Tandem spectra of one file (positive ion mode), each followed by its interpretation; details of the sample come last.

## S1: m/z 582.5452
582.542=22 [C36H72NO4+ (precursor)]
564.533=100 [C36H70NO3+ loss of H2O]
546.523=13 [C36H68NO2+ loss of 2 H2O]
324.326=11 [C21H42NO+]
306.327=5
278.283=9 [C19H36N+]
258.240=4
Best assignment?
Composition C36H72NO4+; not identified further. Estimated probability 1.00. Elutes at 11.4 min.

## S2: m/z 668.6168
668.615=86 [C41H82NO5+ (precursor)]
650.605=100 [C41H80NO4+ loss of H2O]
632.591=17
402.358=3
387.347=8 [C23H47O4+]
386.344=4
298.274=5 [C18H36NO2+]
280.260=8
263.236=3
262.254=11 [C18H32N+]
What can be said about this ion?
Composition C41H82NO5+; not identified further. Estimated probability 1.00. Elutes at 12.6 min.

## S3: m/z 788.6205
788.610=15
729.640=25
720.597=12 [C40H82NO9+ loss of C4H4O]
703.631=45
693.635=21
609.547=14 [C38H73O5+]
591.536=100 [C38H71O4+]
429.374=10 [C29H49O2+]
341.309=8
341.015=13
339.289=46 [C21H39O3+]
327.286=34
281.042=14
207.030=10 [C10H7O5+]
What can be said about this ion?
Formula only (level 4): ion C44H86NO10+; adduct uncertain. Elutes at 11.7 min.

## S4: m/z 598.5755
598.582=24 [C37H76NO4+ (precursor)]
580.584=45
580.565=100 [C37H74NO3+ loss of H2O]
580.534=14
562.557=9 [C37H72NO2+ loss of 2 H2O]
314.304=6 [C19H40NO2+]
284.308=4
284.294=21 [C18H38NO+]
266.288=19
Which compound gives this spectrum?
Likely formula C37H75NO4 ([M+H]+, ion C37H76NO4+). Estimated probability 0.94. Elutes at 12.1 min.

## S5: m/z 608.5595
608.552=20
590.548=100 [C38H72NO3+ loss of H2O]
572.554=9
572.538=30 [C38H70NO2+ loss of 2 H2O]
563.432=6
382.333=11 [C23H44NO3+]
324.290=9 [C20H38NO2+]
322.310=9 [C21H40NO+]
318.277=5
305.285=7 [C21H37O+]
304.300=81 [C21H38N+]
287.272=16 [C21H35+]
286.272=21 [C17H36NO2+]
109.104=6
What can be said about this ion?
Composition C38H74NO4+; not identified further. Estimated probability 1.00. Elutes at 11.6 min.

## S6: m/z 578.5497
578.548=50 [C37H72NO3+ (precursor)]
560.538=100 [C37H70NO2+ loss of H2O]
542.543=7
542.523=8
450.424=5
340.320=22 [C21H42NO2+]
322.310=72 [C21H40NO+]
308.297=10 [C20H38NO+]
304.300=18 [C21H38N+]
290.283=58 [C20H36N+]
278.290=4
256.265=4
95.085=4 [C7H11+]
81.071=4
Annotation?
Likely formula C37H71NO3 ([M+H]+, ion C37H72NO3+). Estimated probability 0.95. Elutes at 11.7 min.

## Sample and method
Acquired on: TripleTOF 5600
Run type: pooled QC
Method: positive mode, TripleTOF 5600
Project: Nitrogen deposition soil samples
